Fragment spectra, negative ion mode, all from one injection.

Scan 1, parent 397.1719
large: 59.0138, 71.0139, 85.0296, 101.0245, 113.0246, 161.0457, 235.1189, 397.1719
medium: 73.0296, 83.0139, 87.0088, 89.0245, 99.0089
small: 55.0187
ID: Ion formula C16H29O11-; adduct and structure open. Estimated probability 1.00. Energy setting: 27.5.
Annotated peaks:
  55.0187 = C3H3O-
  59.0138 = C2H3O2-
  71.0139 = C3H3O2-
  73.0296 = C3H5O2-
  83.0139 = C4H3O2-
  85.0296 = C4H5O2-
  87.0088 = C3H3O3-
  89.0245 = C3H5O3-
  99.0089 = C4H3O3-
  101.0245 = C4H5O3-
  113.0246 = C5H5O3-
  161.0457 = C6H9O5-
  235.1189 = C10H19O6-
  397.1719 = C16H29O11- (precursor)

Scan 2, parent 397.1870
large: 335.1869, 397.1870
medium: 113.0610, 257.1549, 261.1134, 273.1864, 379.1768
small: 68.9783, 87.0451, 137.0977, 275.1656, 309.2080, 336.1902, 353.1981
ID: Ion C20H29O8-, likely [M-H]- of C20H30O8; structure open. Estimated probability 0.97. Energy setting: 27.5.
Annotated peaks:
  87.0451 = C4H7O2-
  113.0610 = C6H9O2-
  137.0977 = C9H13O-
  257.1549 = C17H21O2-
  261.1134 = C15H17O4-
  273.1864 = C18H25O2-
  275.1656 = C17H23O3-
  309.2080 = C18H29O4- loss of C2O4
  335.1869 = C19H27O5- loss of CH2O3
  353.1981 = C19H29O6- loss of CO2
  379.1768 = C20H27O7- loss of H2O
  397.1870 = C20H29O8- (precursor)

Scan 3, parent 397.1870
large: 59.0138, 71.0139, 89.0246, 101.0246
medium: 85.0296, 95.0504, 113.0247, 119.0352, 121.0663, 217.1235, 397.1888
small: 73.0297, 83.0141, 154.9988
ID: Ion C20H29O8-, likely [M-H]- of C20H30O8; structure open. Estimated probability 0.96. Energy setting: 27.5.
Annotated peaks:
  59.0138 = C2H3O2-
  71.0139 = C3H3O2-
  73.0297 = C3H5O2-
  83.0141 = C4H3O2-
  85.0296 = C4H5O2-
  89.0246 = C3H5O3-
  95.0504 = C6H7O-
  101.0246 = C4H5O3-
  113.0247 = C5H5O3-
  119.0352 = C4H7O4-
  121.0663 = C8H9O-
  217.1235 = C14H17O2-
  397.1888 = C20H29O8- (precursor)

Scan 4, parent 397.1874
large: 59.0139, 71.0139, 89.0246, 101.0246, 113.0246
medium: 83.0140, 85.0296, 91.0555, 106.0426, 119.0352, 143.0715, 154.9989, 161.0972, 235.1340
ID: Ion C20H29O8-, likely [M-H]- of C20H30O8; structure open. Estimated probability 0.94. Energy setting: 27.5.
Annotated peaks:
  59.0139 = C2H3O2-
  71.0139 = C3H3O2-
  83.0140 = C4H3O2-
  85.0296 = C4H5O2-
  89.0246 = C3H5O3-
  91.0555 = C7H7-
  101.0246 = C4H5O3-
  106.0426 = C7H6O-•
  113.0246 = C5H5O3-
  119.0352 = C4H7O4-
  143.0715 = C7H11O3-
  161.0972 = C11H13O-
  235.1340 = C14H19O3-

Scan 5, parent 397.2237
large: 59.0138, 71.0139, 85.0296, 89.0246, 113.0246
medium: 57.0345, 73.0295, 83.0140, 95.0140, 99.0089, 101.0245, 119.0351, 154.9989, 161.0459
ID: Ion C21H33O7-, likely [M-H]- of C21H34O7; structure open. Estimated probability 0.97. Energy setting: 27.5.
Annotated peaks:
  57.0345 = C3H5O-
  59.0138 = C2H3O2-
  71.0139 = C3H3O2-
  73.0295 = C3H5O2-
  83.0140 = C4H3O2-
  85.0296 = C4H5O2-
  89.0246 = C3H5O3-
  95.0140 = C5H3O2-
  99.0089 = C4H3O3-
  101.0245 = C4H5O3-
  113.0246 = C5H5O3-
  119.0351 = C4H7O4-
  161.0459 = C6H9O5-

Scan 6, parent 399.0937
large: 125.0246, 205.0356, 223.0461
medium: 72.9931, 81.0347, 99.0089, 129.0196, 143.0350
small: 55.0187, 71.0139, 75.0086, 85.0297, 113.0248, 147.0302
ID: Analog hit: Methyl chlorogenate | COC(=O)C1(O)CC(O)C(O)C(OC(=O)C=Cc2ccc(O)c(O)c2)C1 | [M-H]- | delta +31.9898 | +O2. That gives C17H20O11 ([M-H]-). Treat the relationship as a lead only. Energy setting: 27.5.
Annotated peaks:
  71.0139 = C3H3O2-
  81.0347 = C5H5O-
  85.0297 = C4H5O2-
  99.0089 = C4H3O3-
  113.0248 = C5H5O3-
  125.0246 = C6H5O3-
  129.0196 = C5H5O4-
  143.0350 = C6H7O4-
  147.0302 = C5H7O5-
  205.0356 = C7H9O7-
  223.0461 = C7H11O8-

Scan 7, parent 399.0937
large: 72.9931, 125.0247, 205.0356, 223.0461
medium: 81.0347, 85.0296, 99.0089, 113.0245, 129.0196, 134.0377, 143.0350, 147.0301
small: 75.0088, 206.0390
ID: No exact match. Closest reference: Methyl chlorogenate, COC(=O)C1(O)CC(O)C(O)C(OC(=O)C=Cc2ccc(O)c(O)c2)C1 ([M-H]- 367.1035), shifted by +31.9898 (+O2). Formula C17H20O11, [M-H]-. The formula is firmer than the structure. Energy setting: 27.5.
Annotated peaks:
  81.0347 = C5H5O-
  85.0296 = C4H5O2-
  99.0089 = C4H3O3-
  113.0245 = C5H5O3-
  125.0247 = C6H5O3-
  129.0196 = C5H5O4-
  143.0350 = C6H7O4-
  147.0301 = C5H7O5-
  205.0356 = C7H9O7-
  223.0461 = C7H11O8-

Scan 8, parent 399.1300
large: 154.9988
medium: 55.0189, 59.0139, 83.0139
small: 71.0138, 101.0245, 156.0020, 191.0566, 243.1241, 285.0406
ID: Ion C18H23O10-, likely [M-H]- of C18H24O10; structure open. Estimated probability 0.93. Energy setting: 27.5.
Annotated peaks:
  55.0189 = C3H3O-
  59.0139 = C2H3O2-
  71.0138 = C3H3O2-
  83.0139 = C4H3O2-
  191.0566 = C7H11O6-
  243.1241 = C12H19O5-
  285.0406 = C15H9O6-

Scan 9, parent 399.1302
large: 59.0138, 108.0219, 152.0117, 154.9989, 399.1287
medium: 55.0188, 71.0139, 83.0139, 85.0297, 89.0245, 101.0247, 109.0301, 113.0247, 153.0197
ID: Ion C18H23O10-, likely [M-H]- of C18H24O10; structure open. Estimated probability 0.92. Energy setting: 27.5.
Annotated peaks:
  55.0188 = C3H3O-
  59.0138 = C2H3O2-
  71.0139 = C3H3O2-
  83.0139 = C4H3O2-
  85.0297 = C4H5O2-
  89.0245 = C3H5O3-
  101.0247 = C4H5O3-
  108.0219 = C6H4O2-•
  109.0301 = C6H5O2-
  113.0247 = C5H5O3-
  152.0117 = C7H4O4-•
  153.0197 = C7H5O4-
  399.1287 = C18H23O10- (precursor)

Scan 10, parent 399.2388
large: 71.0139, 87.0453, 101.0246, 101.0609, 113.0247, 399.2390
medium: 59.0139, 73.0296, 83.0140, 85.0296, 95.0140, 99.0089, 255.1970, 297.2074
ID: Ion formula C21H35O7-; adduct and structure open. Class: Prenol lipids. Estimated probability 1.00. Energy setting: 27.5.
Annotated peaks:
  59.0139 = C2H3O2-
  71.0139 = C3H3O2-
  73.0296 = C3H5O2-
  83.0140 = C4H3O2-
  85.0296 = C4H5O2-
  87.0453 = C4H7O2-
  95.0140 = C5H3O2-
  99.0089 = C4H3O3-
  101.0246 = C4H5O3-
  101.0609 = C5H9O2-
  113.0247 = C5H5O3-
  255.1970 = C15H27O3-
  297.2074 = C17H29O4-
  399.2390 = C21H35O7- (precursor)

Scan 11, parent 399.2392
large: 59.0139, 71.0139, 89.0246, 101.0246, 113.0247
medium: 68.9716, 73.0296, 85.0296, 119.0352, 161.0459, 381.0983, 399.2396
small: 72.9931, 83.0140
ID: Ion C21H35O7-, likely [M-H]- of C21H36O7; structure open. Class: Prenol lipids. Estimated probability 0.96. Energy setting: 27.5.
Annotated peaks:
  59.0139 = C2H3O2-
  71.0139 = C3H3O2-
  72.9931 = C2HO3-
  73.0296 = C3H5O2-
  83.0140 = C4H3O2-
  85.0296 = C4H5O2-
  89.0246 = C3H5O3-
  101.0246 = C4H5O3-
  113.0247 = C5H5O3-
  119.0352 = C4H7O4-
  161.0459 = C6H9O5-
  399.2396 = C21H35O7- (precursor)

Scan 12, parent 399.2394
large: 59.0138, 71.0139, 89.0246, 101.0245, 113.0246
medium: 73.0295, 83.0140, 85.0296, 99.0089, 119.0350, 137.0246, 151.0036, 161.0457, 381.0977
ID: Ion C21H35O7-, likely [M-H]- of C21H36O7; structure open. Class: Prenol lipids. Estimated probability 0.96. Energy setting: 27.5.
Annotated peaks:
  59.0138 = C2H3O2-
  71.0139 = C3H3O2-
  73.0295 = C3H5O2-
  83.0140 = C4H3O2-
  85.0296 = C4H5O2-
  89.0246 = C3H5O3-
  99.0089 = C4H3O3-
  101.0245 = C4H5O3-
  113.0246 = C5H5O3-
  119.0350 = C4H7O4-
  137.0246 = C7H5O3-
  161.0457 = C6H9O5-

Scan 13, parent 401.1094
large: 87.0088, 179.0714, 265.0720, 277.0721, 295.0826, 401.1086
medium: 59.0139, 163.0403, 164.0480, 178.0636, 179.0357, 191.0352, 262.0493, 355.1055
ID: Ion formula C17H21O11-; adduct and structure open. Estimated probability 0.98. Energy setting: 27.5.
Annotated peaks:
  59.0139 = C2H3O2-
  87.0088 = C3H3O3-
  163.0403 = C9H7O3-
  164.0480 = C9H8O3-•
  178.0636 = C10H10O3-•
  179.0357 = C9H7O4-
  179.0714 = C10H11O3-
  191.0352 = C10H7O4-
  262.0493 = C13H10O6-•
  265.0720 = C13H13O6-
  277.0721 = C14H13O6-
  295.0826 = C14H15O7-
  355.1055 = C16H19O9- loss of CH2O2
  401.1086 = C17H21O11- (precursor)

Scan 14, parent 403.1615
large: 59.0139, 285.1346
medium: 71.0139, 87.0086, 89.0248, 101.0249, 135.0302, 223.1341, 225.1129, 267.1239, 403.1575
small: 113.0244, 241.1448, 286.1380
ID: Ion formula C18H27O10-; adduct and structure open. Estimated probability 1.00. Energy setting: 27.5.
Annotated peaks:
  59.0139 = C2H3O2-
  71.0139 = C3H3O2-
  87.0086 = C3H3O3-
  89.0248 = C3H5O3-
  101.0249 = C4H5O3-
  113.0244 = C5H5O3-
  135.0302 = C4H7O5-
  223.1341 = C13H19O3-
  225.1129 = C12H17O4-
  241.1448 = C13H21O4-
  267.1239 = C14H19O5-
  285.1346 = C14H21O6-
  403.1575 = C18H27O10- (precursor)

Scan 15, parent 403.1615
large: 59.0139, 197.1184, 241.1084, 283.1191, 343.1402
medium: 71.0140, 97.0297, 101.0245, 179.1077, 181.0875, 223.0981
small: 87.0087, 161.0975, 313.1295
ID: Ion formula C18H27O10-; adduct and structure open. Estimated probability 1.00. Energy setting: 27.5.
Annotated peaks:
  59.0139 = C2H3O2-
  71.0140 = C3H3O2-
  87.0087 = C3H3O3-
  97.0297 = C5H5O2-
  101.0245 = C4H5O3-
  161.0975 = C11H13O-
  179.1077 = C11H15O2-
  181.0875 = C10H13O3-
  197.1184 = C11H17O3-
  223.0981 = C12H15O4-
  241.1084 = C12H17O5-
  283.1191 = C14H19O6-
  313.1295 = C15H21O7- loss of C3H6O3
  343.1402 = C16H23O8- loss of C2H4O2

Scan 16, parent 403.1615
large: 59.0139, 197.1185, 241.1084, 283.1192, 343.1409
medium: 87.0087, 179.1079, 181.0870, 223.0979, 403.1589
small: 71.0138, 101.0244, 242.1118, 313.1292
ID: Ion formula C18H27O10-; adduct and structure open. Estimated probability 1.00. Energy setting: 27.5.
Annotated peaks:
  59.0139 = C2H3O2-
  71.0138 = C3H3O2-
  87.0087 = C3H3O3-
  101.0244 = C4H5O3-
  179.1079 = C11H15O2-
  181.0870 = C10H13O3-
  197.1185 = C11H17O3-
  223.0979 = C12H15O4-
  241.1084 = C12H17O5-
  283.1192 = C14H19O6-
  313.1292 = C15H21O7- loss of C3H6O3
  343.1409 = C16H23O8- loss of C2H4O2
  403.1589 = C18H27O10- (precursor)

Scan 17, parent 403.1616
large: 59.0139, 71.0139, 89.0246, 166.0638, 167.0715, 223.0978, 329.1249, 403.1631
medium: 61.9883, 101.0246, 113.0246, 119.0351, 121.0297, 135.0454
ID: Ion formula C18H27O10-; adduct and structure open. Estimated probability 1.00. Energy setting: 27.5.
Annotated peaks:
  59.0139 = C2H3O2-
  71.0139 = C3H3O2-
  89.0246 = C3H5O3-
  101.0246 = C4H5O3-
  113.0246 = C5H5O3-
  119.0351 = C4H7O4-
  121.0297 = C7H5O2-
  135.0454 = C8H7O2-
  166.0638 = C9H10O3-•
  167.0715 = C9H11O3-
  223.0978 = C12H15O4-
  329.1249 = C15H21O8- loss of C3H6O2
  403.1631 = C18H27O10- (precursor)

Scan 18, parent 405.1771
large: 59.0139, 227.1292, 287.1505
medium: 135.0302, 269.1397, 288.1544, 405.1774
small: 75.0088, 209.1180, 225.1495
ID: Ion C18H29O10-, likely [M-H]- of C18H30O10; structure open. Estimated probability 0.88. Energy setting: 27.5.
Annotated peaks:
  59.0139 = C2H3O2-
  75.0088 = C2H3O3-
  135.0302 = C4H7O5-
  209.1180 = C12H17O3-
  225.1495 = C13H21O3-
  227.1292 = C12H19O4-
  269.1397 = C14H21O5-
  287.1505 = C14H23O6-
  405.1774 = C18H29O10- (precursor)

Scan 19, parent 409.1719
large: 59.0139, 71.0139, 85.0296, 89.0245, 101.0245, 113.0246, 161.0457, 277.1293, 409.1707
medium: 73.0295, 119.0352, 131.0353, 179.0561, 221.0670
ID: Ion formula C17H29O11-; adduct and structure open. Estimated probability 1.00. Energy setting: 27.5.
Annotated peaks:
  59.0139 = C2H3O2-
  71.0139 = C3H3O2-
  73.0295 = C3H5O2-
  85.0296 = C4H5O2-
  89.0245 = C3H5O3-
  101.0245 = C4H5O3-
  113.0246 = C5H5O3-
  119.0352 = C4H7O4-
  131.0353 = C5H7O4-
  161.0457 = C6H9O5-
  179.0561 = C6H11O6-
  221.0670 = C8H13O7-
  277.1293 = C12H21O7-
  409.1707 = C17H29O11- (precursor)

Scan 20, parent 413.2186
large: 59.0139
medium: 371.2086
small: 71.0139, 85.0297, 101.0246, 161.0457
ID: Ion formula C21H33O8-; adduct and structure open. Estimated probability 1.00. Energy setting: 27.5.
Annotated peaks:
  59.0139 = C2H3O2-
  71.0139 = C3H3O2-
  85.0297 = C4H5O2-
  101.0246 = C4H5O3-
  371.2086 = C19H31O7- loss of C2H2O

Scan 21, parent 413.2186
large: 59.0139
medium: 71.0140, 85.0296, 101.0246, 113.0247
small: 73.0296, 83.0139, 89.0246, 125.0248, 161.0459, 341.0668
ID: Ion C21H33O8-, likely [M-H]- of C21H34O8; structure open. Estimated probability 0.95. Energy setting: 27.5.
Annotated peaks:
  59.0139 = C2H3O2-
  71.0140 = C3H3O2-
  73.0296 = C3H5O2-
  85.0296 = C4H5O2-
  89.0246 = C3H5O3-
  101.0246 = C4H5O3-
  113.0247 = C5H5O3-
  161.0459 = C6H9O5-
Ranked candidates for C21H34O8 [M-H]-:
  0.10 CC(=O)OC1C(OC(C)CCC2C(C)=CC(=O)CC2(C)C)OC(CO)C(O)C1O (in silico)
  0.90 none of these

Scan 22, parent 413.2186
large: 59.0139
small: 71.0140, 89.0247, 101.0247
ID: Ion formula C21H33O8-; adduct and structure open. Estimated probability 1.00. Energy setting: 27.5.
Annotated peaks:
  59.0139 = C2H3O2-
  71.0140 = C3H3O2-
  101.0247 = C4H5O3-

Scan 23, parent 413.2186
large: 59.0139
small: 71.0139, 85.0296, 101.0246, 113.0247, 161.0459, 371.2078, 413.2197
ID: Ion formula C21H33O8-; adduct and structure open. Estimated probability 1.00. Energy setting: 27.5.
Annotated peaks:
  59.0139 = C2H3O2-
  71.0139 = C3H3O2-
  85.0296 = C4H5O2-
  101.0246 = C4H5O3-
  413.2197 = C21H33O8- (precursor)

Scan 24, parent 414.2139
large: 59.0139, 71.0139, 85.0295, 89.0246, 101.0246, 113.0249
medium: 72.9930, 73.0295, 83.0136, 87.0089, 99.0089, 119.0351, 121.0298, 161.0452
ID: Ion formula C20H32NO8-; adduct and structure open. Estimated probability 1.00. Energy setting: 27.5.
Annotated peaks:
  59.0139 = C2H3O2-
  71.0139 = C3H3O2-
  72.9930 = C2HO3-
  73.0295 = C3H5O2-
  83.0136 = C4H3O2-
  85.0295 = C4H5O2-
  87.0089 = C3H3O3-
  89.0246 = C3H5O3-
  99.0089 = C4H3O3-
  101.0246 = C4H5O3-
  113.0249 = C5H5O3-
  119.0351 = C4H7O4-
  121.0298 = C7H5O2-
  161.0452 = C6H9O5-

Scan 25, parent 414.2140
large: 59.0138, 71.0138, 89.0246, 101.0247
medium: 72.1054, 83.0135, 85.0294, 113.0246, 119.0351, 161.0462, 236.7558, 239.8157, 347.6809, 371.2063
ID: Ion formula C20H32NO8-; adduct and structure open. Estimated probability 1.00. Energy setting: 27.5.
Annotated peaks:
  59.0138 = C2H3O2-
  71.0138 = C3H3O2-
  83.0135 = C4H3O2-
  85.0294 = C4H5O2-
  89.0246 = C3H5O3-
  101.0247 = C4H5O3-
  113.0246 = C5H5O3-
  119.0351 = C4H7O4-
  161.0462 = C6H9O5-

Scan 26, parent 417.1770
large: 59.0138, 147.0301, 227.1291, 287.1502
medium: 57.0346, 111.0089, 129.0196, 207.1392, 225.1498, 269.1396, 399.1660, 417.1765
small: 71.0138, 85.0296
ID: Ion C19H29O10-, likely [M-H]- of C19H30O10; structure open. Estimated probability 0.99. Energy setting: 27.5.
Annotated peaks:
  57.0346 = C3H5O-
  59.0138 = C2H3O2-
  71.0138 = C3H3O2-
  85.0296 = C4H5O2-
  111.0089 = C5H3O3-
  129.0196 = C5H5O4-
  147.0301 = C5H7O5-
  207.1392 = C13H19O2-
  225.1498 = C13H21O3-
  227.1291 = C12H19O4-
  269.1396 = C14H21O5-
  287.1502 = C14H23O6-
  399.1660 = C19H27O9- loss of H2O
  417.1765 = C19H29O10- (precursor)

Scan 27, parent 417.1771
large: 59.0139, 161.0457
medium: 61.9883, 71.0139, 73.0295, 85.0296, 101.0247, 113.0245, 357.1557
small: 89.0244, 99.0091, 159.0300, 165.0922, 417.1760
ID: Ion formula C19H29O10-; adduct and structure open. Estimated probability 1.00. Energy setting: 27.5.
Annotated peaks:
  59.0139 = C2H3O2-
  71.0139 = C3H3O2-
  73.0295 = C3H5O2-
  85.0296 = C4H5O2-
  89.0244 = C3H5O3-
  99.0091 = C4H3O3-
  101.0247 = C4H5O3-
  113.0245 = C5H5O3-
  159.0300 = C6H7O5-
  161.0457 = C6H9O5-
  357.1557 = C17H25O8- loss of C2H4O2
  417.1760 = C19H29O10- (precursor)

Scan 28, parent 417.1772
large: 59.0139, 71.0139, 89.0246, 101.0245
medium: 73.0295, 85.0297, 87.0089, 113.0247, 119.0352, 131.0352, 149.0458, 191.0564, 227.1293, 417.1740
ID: Ion formula C19H29O10-; adduct and structure open. Estimated probability 1.00. Energy setting: 27.5.
Annotated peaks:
  59.0139 = C2H3O2-
  71.0139 = C3H3O2-
  73.0295 = C3H5O2-
  85.0297 = C4H5O2-
  87.0089 = C3H3O3-
  89.0246 = C3H5O3-
  101.0245 = C4H5O3-
  113.0247 = C5H5O3-
  119.0352 = C4H7O4-
  131.0352 = C5H7O4-
  149.0458 = C5H9O5-
  191.0564 = C7H11O6-
  227.1293 = C12H19O4-
  417.1740 = C19H29O10- (precursor)

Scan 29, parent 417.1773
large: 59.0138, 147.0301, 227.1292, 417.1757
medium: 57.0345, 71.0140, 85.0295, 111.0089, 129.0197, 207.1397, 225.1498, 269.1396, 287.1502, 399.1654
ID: Ion C19H29O10-, likely [M-H]- of C19H30O10; structure open. Estimated probability 0.99. Energy setting: 27.5.
Annotated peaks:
  57.0345 = C3H5O-
  59.0138 = C2H3O2-
  71.0140 = C3H3O2-
  85.0295 = C4H5O2-
  111.0089 = C5H3O3-
  129.0197 = C5H5O4-
  147.0301 = C5H7O5-
  207.1397 = C13H19O2-
  225.1498 = C13H21O3-
  227.1292 = C12H19O4-
  269.1396 = C14H21O5-
  287.1502 = C14H23O6-
  417.1757 = C19H29O10- (precursor)

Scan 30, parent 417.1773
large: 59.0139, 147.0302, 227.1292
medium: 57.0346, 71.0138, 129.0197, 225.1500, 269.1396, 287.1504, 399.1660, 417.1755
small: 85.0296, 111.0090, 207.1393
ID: Ion C19H29O10-, likely [M-H]- of C19H30O10; structure open. Estimated probability 0.99. Energy setting: 27.5.
Annotated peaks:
  57.0346 = C3H5O-
  59.0139 = C2H3O2-
  71.0138 = C3H3O2-
  85.0296 = C4H5O2-
  111.0090 = C5H3O3-
  129.0197 = C5H5O4-
  147.0302 = C5H7O5-
  207.1393 = C13H19O2-
  225.1500 = C13H21O3-
  227.1292 = C12H19O4-
  269.1396 = C14H21O5-
  287.1504 = C14H23O6-
  399.1660 = C19H27O9- loss of H2O
  417.1755 = C19H29O10- (precursor)

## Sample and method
Source given for the study: Platycodon grandiflorus
Instrument: Q Exactive
Study: Reference metabolome of Platycodon grandiflorus, several tissues, redundant spectra removed
